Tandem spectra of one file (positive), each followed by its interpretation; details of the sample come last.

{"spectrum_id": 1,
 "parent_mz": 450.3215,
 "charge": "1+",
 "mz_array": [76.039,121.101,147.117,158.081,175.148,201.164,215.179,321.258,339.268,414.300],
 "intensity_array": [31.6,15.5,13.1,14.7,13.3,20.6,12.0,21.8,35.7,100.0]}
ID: Putatively Glycoursodeoxycholic acid (C26H43NO5, [M+H]+): CC(CCC(=O)NCC(=O)O)C1CCC2C3C(O)CC4CC(O)CCC4(C)C3CCC12C Alternative with the same formula: glycodeoxycholic acid (CC(CCC(=O)NCC(=O)O)C1CCC2C3CCC4CC(O)CCC4(C)C3CC(O)C12C). Belongs to Lipids and lipid-like molecules / Steroids and steroid derivatives. Observed at 10.3 min. CE 35.
Assigned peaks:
  414.300 = C26H40NO3+
  339.268 = C24H35O+
  321.258 = C24H33+
  215.179 = C16H23+
  201.164 = C15H21+
  175.148 = C13H19+
  158.081 = C7H12NO3+
  147.117 = C11H15+
  121.101 = C9H13+
  76.039 = C2H6NO2+

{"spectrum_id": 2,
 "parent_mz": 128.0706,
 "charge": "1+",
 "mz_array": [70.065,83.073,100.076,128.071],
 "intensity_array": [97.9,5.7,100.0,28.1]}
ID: Ion formula C6H10NO2+; adduct and structure open. Observed at 10.7 min. CE 35.
Assigned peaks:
  128.071 = C6H10NO2+ precursor
  100.076 = C5H10NO+
  70.065 = C4H8N+
Chance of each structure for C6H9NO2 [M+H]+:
  21% 5,6,7,7a-tetrahydro-3H-pyrrolo[1,2-c][1,3]oxazol-1-one, O=C1OCN2CCCC12
  79% not listed

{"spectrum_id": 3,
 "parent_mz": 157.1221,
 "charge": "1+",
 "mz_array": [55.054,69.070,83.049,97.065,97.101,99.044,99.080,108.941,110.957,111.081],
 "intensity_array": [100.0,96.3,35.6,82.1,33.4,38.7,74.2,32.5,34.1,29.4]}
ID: Ion C9H17O2+, likely [M+H]+ of C9H16O2; structure open. Observed at 10.6 min. CE 35.
Assigned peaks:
  111.081 = C7H11O+
  99.080 = C6H11O+
  99.044 = C5H7O2+
  97.101 = C7H13+
  97.065 = C6H9O+
  83.049 = C5H7O+
  69.070 = C5H9+
  55.054 = C4H7+

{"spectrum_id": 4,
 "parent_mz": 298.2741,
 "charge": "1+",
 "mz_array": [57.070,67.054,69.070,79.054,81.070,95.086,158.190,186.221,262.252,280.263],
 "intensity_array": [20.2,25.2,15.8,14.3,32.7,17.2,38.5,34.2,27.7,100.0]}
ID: Ion formula C18H36NO2+; adduct and structure open. Observed at 10.2 min. CE 35.
Assigned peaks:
  280.263 = C18H34NO+
  186.221 = C12H28N+
  158.190 = C10H24N+
  95.086 = C7H11+
  81.070 = C6H9+
  79.054 = C6H7+
  69.070 = C5H9+
  67.054 = C5H7+
  57.070 = C4H9+
Chance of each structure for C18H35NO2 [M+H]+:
  6% 8-(3-octylaziridin-2-yl)octanoic acid, CCCCCCCCC1NC1CCCCCCCC(=O)O
  5% Cassine, CC(=O)CCCCCCCCCCC1CCC(O)C(C)N1
  3% 18-aminooctadec-9-enoic acid, NCCCCCCCCC=CCCCCCCCC(=O)O
  86% not listed

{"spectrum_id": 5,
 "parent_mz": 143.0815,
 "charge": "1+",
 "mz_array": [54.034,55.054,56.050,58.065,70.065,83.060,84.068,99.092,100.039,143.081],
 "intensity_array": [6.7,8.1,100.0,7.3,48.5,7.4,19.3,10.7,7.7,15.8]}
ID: Ion formula C6H11N2O2+; adduct and structure open. Observed at 10.6 min. CE 35.
Assigned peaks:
  143.081 = C6H11N2O2+ precursor
  100.039 = C4H6NO2+
  99.092 = C5H11N2+
  83.060 = C4H7N2+
  70.065 = C4H8N+
  58.065 = C3H8N+
  56.050 = C3H6N+
  55.054 = C4H7+
  54.034 = C3H4N+

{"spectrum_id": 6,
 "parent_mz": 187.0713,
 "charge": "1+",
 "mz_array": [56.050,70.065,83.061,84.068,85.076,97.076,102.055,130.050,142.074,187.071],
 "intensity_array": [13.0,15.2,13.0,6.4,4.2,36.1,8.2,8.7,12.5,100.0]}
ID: Ion formula C7H11N2O4+; adduct and structure open. Likely class: Carboxylic acids and derivatives. Observed at 10.7 min. CE 35.
Assigned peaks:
  187.071 = C7H11N2O4+ precursor
  130.050 = C5H8NO3+
  102.055 = C4H8NO2+
  97.076 = C5H9N2+
  85.076 = C4H9N2+
  83.061 = C4H7N2+
  70.065 = C4H8N+
  56.050 = C3H6N+

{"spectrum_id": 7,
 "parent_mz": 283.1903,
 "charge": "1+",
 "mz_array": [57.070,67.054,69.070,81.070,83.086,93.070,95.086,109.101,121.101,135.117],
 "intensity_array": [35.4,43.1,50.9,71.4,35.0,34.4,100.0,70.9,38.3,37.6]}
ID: Ion formula C16H27O4+; adduct and structure open. Observed at 10.4 min. CE 35.
Assigned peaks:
  135.117 = C10H15+
  121.101 = C9H13+
  109.101 = C8H13+
  95.086 = C7H11+
  93.070 = C7H9+
  83.086 = C6H11+
  81.070 = C6H9+
  69.070 = C5H9+
  67.054 = C5H7+
  57.070 = C4H9+

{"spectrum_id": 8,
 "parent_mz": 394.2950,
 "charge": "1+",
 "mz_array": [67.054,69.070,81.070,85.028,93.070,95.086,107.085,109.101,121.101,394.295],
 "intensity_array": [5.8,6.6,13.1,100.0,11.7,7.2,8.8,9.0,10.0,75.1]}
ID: Ion formula C23H40NO4+; adduct and structure open. Likely class: Fatty Acyls. Observed at 10.3 min. CE 35.
Assigned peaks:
  394.295 = C23H40NO4+ precursor
  121.101 = C9H13+
  109.101 = C8H13+
  107.085 = C8H11+
  95.086 = C7H11+
  93.070 = C7H9+
  85.028 = C4H5O2+
  81.070 = C6H9+
  69.070 = C5H9+
  67.054 = C5H7+

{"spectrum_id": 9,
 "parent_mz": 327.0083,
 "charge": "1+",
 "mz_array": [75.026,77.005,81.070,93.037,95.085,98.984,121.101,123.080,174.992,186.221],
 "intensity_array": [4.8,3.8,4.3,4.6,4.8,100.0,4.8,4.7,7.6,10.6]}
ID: Ion formula C9H19Cl3O4P+; adduct and structure open. Likely class: Organic phosphoric acids and derivatives. Observed at 10.3 min. CE 35.
Assigned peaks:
  123.080 = C8H11O+
  121.101 = C9H13+
  95.085 = C7H11+
  81.070 = C6H9+

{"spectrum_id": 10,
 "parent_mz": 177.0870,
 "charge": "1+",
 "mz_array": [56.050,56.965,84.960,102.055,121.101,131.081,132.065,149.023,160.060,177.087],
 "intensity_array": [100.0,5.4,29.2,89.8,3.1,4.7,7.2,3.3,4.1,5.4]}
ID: Ion C6H13N2O4+, likely [M+H]+ of C6H12N2O4; structure open. Likely class: Carboxylic acids and derivatives. Observed at 10.6 min. CE 35.
Assigned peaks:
  177.087 = C6H13N2O4+ precursor
  160.060 = C6H10NO4+
  132.065 = C5H10NO3+
  131.081 = C5H11N2O2+
  102.055 = C4H8NO2+
  56.050 = C3H6N+
Chance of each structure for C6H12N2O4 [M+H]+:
  40% Ethylenediaminediacetic acid, O=C(O)CNCCNCC(=O)O
  11% 2-[2-aminoethyl(carboxymethyl)amino]acetic acid, NCCN(CC(=O)O)CC(=O)O
  49% not listed

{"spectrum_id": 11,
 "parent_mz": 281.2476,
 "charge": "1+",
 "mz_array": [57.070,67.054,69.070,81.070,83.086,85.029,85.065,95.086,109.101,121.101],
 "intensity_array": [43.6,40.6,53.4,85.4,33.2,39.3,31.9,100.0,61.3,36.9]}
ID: Ion formula C18H33O2+; adduct and structure open. Observed at 10.7 min. CE 35.
Assigned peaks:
  121.101 = C9H13+
  109.101 = C8H13+
  95.086 = C7H11+
  85.065 = C5H9O+
  85.029 = C4H5O2+
  83.086 = C6H11+
  81.070 = C6H9+
  69.070 = C5H9+
  67.054 = C5H7+
  57.070 = C4H9+
Chance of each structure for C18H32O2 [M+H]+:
  6% octadec-9-ene-2,5-dione, CCCCCCCCC=CCCCC(=O)CCC(C)=O
  94% not listed

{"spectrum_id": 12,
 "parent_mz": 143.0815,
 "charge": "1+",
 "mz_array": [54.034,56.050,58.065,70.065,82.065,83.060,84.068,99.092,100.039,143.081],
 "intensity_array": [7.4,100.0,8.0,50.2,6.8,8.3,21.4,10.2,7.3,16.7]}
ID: Ion formula C6H11N2O2+; adduct and structure open. Observed at 10.6 min. CE 35.
Assigned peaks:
  143.081 = C6H11N2O2+ precursor
  100.039 = C4H6NO2+
  99.092 = C5H11N2+
  83.060 = C4H7N2+
  82.065 = C5H8N+
  70.065 = C4H8N+
  58.065 = C3H8N+
  56.050 = C3H6N+
  54.034 = C3H4N+

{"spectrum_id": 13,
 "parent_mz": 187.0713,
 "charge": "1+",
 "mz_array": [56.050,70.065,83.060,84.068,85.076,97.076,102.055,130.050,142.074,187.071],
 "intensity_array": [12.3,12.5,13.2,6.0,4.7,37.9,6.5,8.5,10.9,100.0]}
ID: Ion formula C7H11N2O4+; adduct and structure open. Likely class: Carboxylic acids and derivatives. Observed at 10.7 min. CE 35.
Assigned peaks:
  187.071 = C7H11N2O4+ precursor
  130.050 = C5H8NO3+
  102.055 = C4H8NO2+
  97.076 = C5H9N2+
  85.076 = C4H9N2+
  83.060 = C4H7N2+
  70.065 = C4H8N+
  56.050 = C3H6N+

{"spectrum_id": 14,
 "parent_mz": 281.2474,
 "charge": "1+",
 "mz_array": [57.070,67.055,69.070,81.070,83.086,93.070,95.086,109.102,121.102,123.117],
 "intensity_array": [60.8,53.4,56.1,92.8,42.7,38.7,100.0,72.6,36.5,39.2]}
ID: Ion formula C18H33O2+; adduct and structure open. Observed at 10.7 min. CE 35.
Assigned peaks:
  123.117 = C9H15+
  121.102 = C9H13+
  109.102 = C8H13+
  95.086 = C7H11+
  93.070 = C7H9+
  83.086 = C6H11+
  81.070 = C6H9+
  69.070 = C5H9+
  67.055 = C5H7+
  57.070 = C4H9+

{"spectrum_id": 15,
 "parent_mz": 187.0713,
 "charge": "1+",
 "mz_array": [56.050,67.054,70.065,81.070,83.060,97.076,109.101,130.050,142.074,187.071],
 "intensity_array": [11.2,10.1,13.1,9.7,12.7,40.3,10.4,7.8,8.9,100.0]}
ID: Ion formula C7H11N2O4+; adduct and structure open. Likely class: Carboxylic acids and derivatives. Observed at 10.2 min. CE 35.
Assigned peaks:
  187.071 = C7H11N2O4+ precursor
  130.050 = C5H8NO3+
  97.076 = C5H9N2+
  83.060 = C4H7N2+
  81.070 = C6H9+
  70.065 = C4H8N+
  67.054 = C5H7+
  56.050 = C3H6N+

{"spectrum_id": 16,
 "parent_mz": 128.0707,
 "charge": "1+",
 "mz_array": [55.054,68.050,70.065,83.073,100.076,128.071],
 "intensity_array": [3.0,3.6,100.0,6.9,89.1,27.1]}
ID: Ion formula C6H10NO2+; adduct and structure open. Observed at 10.6 min. CE 35.
Assigned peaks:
  128.071 = C6H10NO2+ precursor
  100.076 = C5H10NO+
  70.065 = C4H8N+
Chance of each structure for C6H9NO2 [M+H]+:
  21% 5,6,7,7a-tetrahydro-3H-pyrrolo[1,2-c][1,3]oxazol-1-one, O=C1OCN2CCCC12
  79% not listed

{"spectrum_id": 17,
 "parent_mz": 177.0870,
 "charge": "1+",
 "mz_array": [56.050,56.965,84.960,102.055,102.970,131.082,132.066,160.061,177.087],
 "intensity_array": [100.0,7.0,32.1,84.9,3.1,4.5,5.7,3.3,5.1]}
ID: Ion C6H13N2O4+, likely [M+H]+ of C6H12N2O4; structure open. Likely class: Carboxylic acids and derivatives. Observed at 10.7 min. CE 35.
Assigned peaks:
  177.087 = C6H13N2O4+ precursor
  132.066 = C5H10NO3+
  131.082 = C5H11N2O2+
  102.055 = C4H8NO2+
  56.050 = C3H6N+
Chance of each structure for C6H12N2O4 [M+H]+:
  40% Ethylenediaminediacetic acid, O=C(O)CNCCNCC(=O)O
  11% 2-[2-aminoethyl(carboxymethyl)amino]acetic acid, NCCN(CC(=O)O)CC(=O)O
  49% not listed

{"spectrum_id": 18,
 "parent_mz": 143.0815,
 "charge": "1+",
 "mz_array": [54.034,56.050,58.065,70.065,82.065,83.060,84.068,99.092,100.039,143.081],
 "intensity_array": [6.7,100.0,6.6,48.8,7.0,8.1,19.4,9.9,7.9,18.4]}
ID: Ion formula C6H11N2O2+; adduct and structure open. Observed at 10.7 min. CE 35.
Assigned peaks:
  143.081 = C6H11N2O2+ precursor
  100.039 = C4H6NO2+
  99.092 = C5H11N2+
  83.060 = C4H7N2+
  82.065 = C5H8N+
  70.065 = C4H8N+
  58.065 = C3H8N+
  56.050 = C3H6N+
  54.034 = C3H4N+

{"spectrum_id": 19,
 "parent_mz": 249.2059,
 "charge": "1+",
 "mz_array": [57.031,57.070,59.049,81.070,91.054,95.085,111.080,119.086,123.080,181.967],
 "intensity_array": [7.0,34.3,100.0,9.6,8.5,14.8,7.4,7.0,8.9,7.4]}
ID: Ion C13H29O4+, likely [M+H]+ of C13H28O4; structure open. Likely class: Organooxygen compounds. Observed at 10.3 min. CE 35.
Assigned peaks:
  123.080 = C8H11O+
  119.086 = C9H11+
  111.080 = C7H11O+
  95.085 = C7H11+
  91.054 = C7H7+
  81.070 = C6H9+
  59.049 = C3H7O+
  57.070 = C4H9+
Chance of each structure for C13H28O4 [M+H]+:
  13% Tripropylene glycol butyl ether, CCCCOC(CC)OC(C)COC(O)CC
  3% 2-[2-[2-(2-methylpropoxy)propoxy]propoxy]propan-1-ol, CC(C)COC(C)COC(C)COC(C)CO
  3% Tri(propylene glycol) butyl ether, CCCCOCC(C)OCC(C)OCC(C)O
  81% not listed

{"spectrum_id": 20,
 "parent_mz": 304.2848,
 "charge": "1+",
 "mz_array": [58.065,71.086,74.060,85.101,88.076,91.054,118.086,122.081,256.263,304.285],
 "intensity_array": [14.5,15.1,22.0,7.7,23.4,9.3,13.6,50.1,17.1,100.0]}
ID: Ion formula C17H38NO3+; adduct and structure open. Likely class: Organonitrogen compounds. Observed at 10.2 min. CE 35.
Assigned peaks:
  304.285 = C17H38NO3+ precursor
  256.263 = C16H34NO+
  122.081 = C4H12NO3+
  118.086 = C5H12NO2+
  91.054 = C7H7+
  88.076 = C4H10NO+
  85.101 = C6H13+
  74.060 = C3H8NO+
  71.086 = C5H11+
  58.065 = C3H8N+

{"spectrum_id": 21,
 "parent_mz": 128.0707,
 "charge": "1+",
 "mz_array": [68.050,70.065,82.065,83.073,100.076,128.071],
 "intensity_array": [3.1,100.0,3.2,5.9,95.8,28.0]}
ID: Ion formula C6H10NO2+; adduct and structure open. Observed at 10.6 min. CE 35.
Assigned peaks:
  128.071 = C6H10NO2+ precursor
  100.076 = C5H10NO+
  70.065 = C4H8N+
Chance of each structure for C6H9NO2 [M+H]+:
  21% 5,6,7,7a-tetrahydro-3H-pyrrolo[1,2-c][1,3]oxazol-1-one, O=C1OCN2CCCC12
  79% not listed

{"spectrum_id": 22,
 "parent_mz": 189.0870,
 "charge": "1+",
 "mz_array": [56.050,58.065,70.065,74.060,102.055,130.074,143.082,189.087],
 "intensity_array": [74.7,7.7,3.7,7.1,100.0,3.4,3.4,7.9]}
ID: Ion formula C7H13N2O4+; adduct and structure open. Likely class: Carboxylic acids and derivatives. Possibly formed in the source. Observed at 10.6 min. CE 35.
Assigned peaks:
  189.087 = C7H13N2O4+ precursor
  102.055 = C4H8NO2+
  74.060 = C3H8NO+
  58.065 = C3H8N+
  56.050 = C3H6N+

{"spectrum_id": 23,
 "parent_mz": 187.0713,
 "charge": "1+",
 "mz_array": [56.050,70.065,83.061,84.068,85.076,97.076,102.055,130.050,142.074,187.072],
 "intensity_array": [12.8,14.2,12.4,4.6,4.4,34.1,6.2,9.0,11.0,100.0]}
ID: Ion formula C7H11N2O4+; adduct and structure open. Likely class: Carboxylic acids and derivatives. Observed at 10.6 min. CE 35.
Assigned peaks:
  187.072 = C7H11N2O4+ precursor
  130.050 = C5H8NO3+
  102.055 = C4H8NO2+
  97.076 = C5H9N2+
  85.076 = C4H9N2+
  83.061 = C4H7N2+
  70.065 = C4H8N+
  56.050 = C3H6N+

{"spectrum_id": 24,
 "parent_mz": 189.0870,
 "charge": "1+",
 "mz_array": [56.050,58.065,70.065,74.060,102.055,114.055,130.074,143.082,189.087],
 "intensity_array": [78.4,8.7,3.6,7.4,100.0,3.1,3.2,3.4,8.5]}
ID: Ion formula C7H13N2O4+; adduct and structure open. Likely class: Carboxylic acids and derivatives. Possibly formed in the source. Observed at 10.5 min. CE 35.
Assigned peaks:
  189.087 = C7H13N2O4+ precursor
  102.055 = C4H8NO2+
  74.060 = C3H8NO+
  58.065 = C3H8N+
  56.050 = C3H6N+

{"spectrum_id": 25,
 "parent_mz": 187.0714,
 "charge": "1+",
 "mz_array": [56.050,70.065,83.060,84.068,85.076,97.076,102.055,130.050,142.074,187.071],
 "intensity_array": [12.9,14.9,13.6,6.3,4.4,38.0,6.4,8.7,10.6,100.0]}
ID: Ion formula C7H11N2O4+; adduct and structure open. Likely class: Carboxylic acids and derivatives. Observed at 10.6 min. CE 35.
Assigned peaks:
  187.071 = C7H11N2O4+ precursor
  130.050 = C5H8NO3+
  102.055 = C4H8NO2+
  97.076 = C5H9N2+
  85.076 = C4H9N2+
  83.060 = C4H7N2+
  70.065 = C4H8N+
  56.050 = C3H6N+

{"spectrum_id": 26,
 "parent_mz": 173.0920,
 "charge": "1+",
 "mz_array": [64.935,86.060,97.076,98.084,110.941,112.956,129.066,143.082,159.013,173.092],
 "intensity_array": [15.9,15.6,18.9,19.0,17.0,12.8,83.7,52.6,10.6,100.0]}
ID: Ion formula C7H13N2O3+; adduct and structure open. Observed at 10.6 min. CE 35.
Assigned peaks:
  173.092 = C7H13N2O3+ precursor
  143.082 = C6H11N2O2+
  129.066 = C5H9N2O2+
  97.076 = C5H9N2+
  86.060 = C4H8NO+

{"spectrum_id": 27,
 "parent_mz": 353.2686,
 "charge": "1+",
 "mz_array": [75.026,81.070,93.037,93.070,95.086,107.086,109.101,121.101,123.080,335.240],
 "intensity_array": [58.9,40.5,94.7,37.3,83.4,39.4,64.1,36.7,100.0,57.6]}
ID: Ion C21H37O4+, likely [M+H]+ of C21H36O4; structure open. Observed at 10.5 min. CE 35.
Assigned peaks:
  123.080 = C8H11O+
  121.101 = C9H13+
  109.101 = C8H13+
  107.086 = C8H11+
  95.086 = C7H11+
  93.070 = C7H9+
  81.070 = C6H9+
Chance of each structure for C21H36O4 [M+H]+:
  6% CCC=CC(CC)CC(C)=CC1(CC)CC(CC)C(CC(=O)O)OO1
  4% Sterebin L, COCC=C(C)C=CC1C(C)(O)C(O)C(O)C2C(C)(C)CCCC21C
  90% not listed

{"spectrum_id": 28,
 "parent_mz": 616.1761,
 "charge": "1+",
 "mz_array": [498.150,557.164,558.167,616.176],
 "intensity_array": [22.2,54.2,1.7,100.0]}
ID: Not annotated. Observed at 10.2 min. CE 35.

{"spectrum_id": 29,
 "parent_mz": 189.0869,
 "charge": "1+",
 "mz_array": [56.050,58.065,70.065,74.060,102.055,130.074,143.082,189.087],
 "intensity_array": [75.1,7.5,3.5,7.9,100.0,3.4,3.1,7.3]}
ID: Ion formula C7H13N2O4+; adduct and structure open. Likely class: Carboxylic acids and derivatives. Possibly formed in the source. Observed at 10.6 min. CE 35.
Assigned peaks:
  189.087 = C7H13N2O4+ precursor
  102.055 = C4H8NO2+
  74.060 = C3H8NO+
  58.065 = C3H8N+
  56.050 = C3H6N+

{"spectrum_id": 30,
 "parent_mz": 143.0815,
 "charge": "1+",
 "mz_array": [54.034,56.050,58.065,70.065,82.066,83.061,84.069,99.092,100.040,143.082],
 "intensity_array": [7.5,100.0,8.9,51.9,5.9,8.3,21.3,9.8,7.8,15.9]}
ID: Ion formula C6H11N2O2+; adduct and structure open. Observed at 10.7 min. CE 35.
Assigned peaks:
  143.082 = C6H11N2O2+ precursor
  100.040 = C4H6NO2+
  99.092 = C5H11N2+
  83.061 = C4H7N2+
  82.066 = C5H8N+
  70.065 = C4H8N+
  58.065 = C3H8N+
  56.050 = C3H6N+
  54.034 = C3H4N+

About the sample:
Acquired on: Thermo Orbitrap ID-X tribrid
Run type: pooled QC
This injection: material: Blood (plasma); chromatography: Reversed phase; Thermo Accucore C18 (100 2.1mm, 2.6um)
Data set: Metabolomics of COVID patients
